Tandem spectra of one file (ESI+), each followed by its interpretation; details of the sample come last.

MsmsSpectrum(spectrumId="F1", selectedIonMz=505.2642, chargeState="1+", mzs=[55.0550, 67.0550, 69.0342, 69.0706, 71.0499, 81.0705, 85.0289, 89.0603, 91.0545, 93.0705, 95.0860, 97.0289, 99.0809, 105.0701, 107.0495, 107.0859, 109.0650, 109.1015, 119.0858, 121.0650, 121.1014, 123.0806, 127.0391, 131.0856, 133.1013, 135.0803, 137.0594, 145.1012, 149.0962, 149.1323, 151.1119, 163.1479, 167.0700, 173.1325, 191.1429, 209.1536], intensities=[7, 8, 9, 8, 12, 17, 9, 48, 11, 19, 18, 10, 15, 10, 6, 35, 10, 17, 8, 21, 30, 17, 10, 12, 16, 15, 6, 6, 56, 11, 15, 22, 7, 19, 65, 100], label=["C4H7+", "C5H7+", "C4H5O+", "C5H9+", "C4H7O+", "C6H9+", "C4H5O2+", "C4H9O2+", "C7H7+", "C7H9+", "C7H11+", "C5H5O2+", "C6H11O+", "C8H9+", "C7H7O+", "C8H11+", "C7H9O+", "C8H13+", "C9H11+", "C8H9O+", "C9H13+", "C8H11O+", "C6H7O3+", "C10H11+", "C10H13+", "C9H11O+", "C8H9O2+", "C11H13+", "C10H13O+", "C11H17+", "C10H15O+", "C12H19+", "C9H11O3+", "C13H17+", "C13H19O+", "C13H21O2+"])
-> The ion is C24H41O11+. Collision energy 27.5.

MsmsSpectrum(spectrumId="F2", selectedIonMz=505.3524, chargeState="1+", mzs=[55.0551, 57.0343, 67.0551, 69.0707, 79.0549, 81.0706, 83.0862, 91.0548, 93.0706, 95.0861, 105.0704, 107.0861, 109.1016, 117.0701, 119.0858, 121.1011, 131.0858, 133.1012, 135.1170, 145.1013, 147.1170, 149.1333, 159.1169, 161.1326, 171.1171, 173.1174, 173.1328, 175.1483, 185.1328, 227.1283, 229.1435, 241.1953, 259.2058, 333.2421, 487.3415, 505.3577], intensities=[14, 10, 100, 7, 22, 32, 7, 33, 27, 21, 33, 15, 65, 8, 35, 10, 13, 26, 10, 10, 22, 9, 9, 20, 7, 26, 8, 7, 6, 8, 48, 21, 50, 29, 11, 9], label=["C4H7+", "C3H5O+", "C5H7+", "C5H9+", "C6H7+", "C6H9+", "C6H11+", "C7H7+", "C7H9+", "C7H11+", "C8H9+", "C8H11+", "C8H13+", "C9H9+", "C9H11+", "C9H13+", "C10H11+", "C10H13+", "C10H15+", "C11H13+", "C11H15+", "C11H17+", "C12H15+", "C12H17+", "C13H15+", "C9H17O3+", "C13H17+", "C13H19+", "C14H17+", "C12H19O4+", "C12H21O4+", "C18H25+", "C18H27O+", "C21H33O3+", "C30H47O5+ (H2O lost)", "precursor"])
-> The ion is C30H49O6+. Collision energy 27.5.

MsmsSpectrum(spectrumId="F3", selectedIonMz=505.3527, chargeState="1+", mzs=[55.0551, 57.0344, 67.0551, 69.0708, 79.0549, 81.0706, 83.0863, 91.0548, 93.0704, 95.0496, 95.0862, 105.0703, 107.0859, 109.1016, 117.0702, 119.0858, 121.1013, 131.0857, 133.1013, 135.1171, 145.1014, 147.1170, 157.1011, 159.1170, 161.1325, 171.1171, 173.1173, 173.1327, 175.1485, 227.1275, 229.1436, 241.1953, 259.2057, 333.2424, 487.3437, 505.3501], intensities=[14, 10, 100, 10, 23, 31, 9, 35, 33, 6, 20, 34, 19, 66, 10, 36, 14, 16, 28, 14, 13, 27, 6, 10, 23, 8, 23, 8, 8, 7, 60, 24, 57, 29, 11, 9], label=["C4H7+", "C3H5O+", "C5H7+", "C5H9+", "C6H7+", "C6H9+", "C6H11+", "C7H7+", "C7H9+", "C6H7O+", "C7H11+", "C8H9+", "C8H11+", "C8H13+", "C9H9+", "C9H11+", "C9H13+", "C10H11+", "C10H13+", "C10H15+", "C11H13+", "C11H15+", "C12H13+", "C12H15+", "C12H17+", "C13H15+", "C9H17O3+", "C13H17+", "C13H19+", "C12H19O4+", "C12H21O4+", "C18H25+", "C18H27O+", "C21H33O3+", "C30H47O5+ (H2O lost)", "precursor"])
-> The ion is C30H49O6+. Collision energy 27.5.

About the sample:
Study organism: Wisteria sinensis
Acquired on: Q Exactive
Data set: Reference metabolome of Wisteria sinensis, several tissues, redundant spectra removed
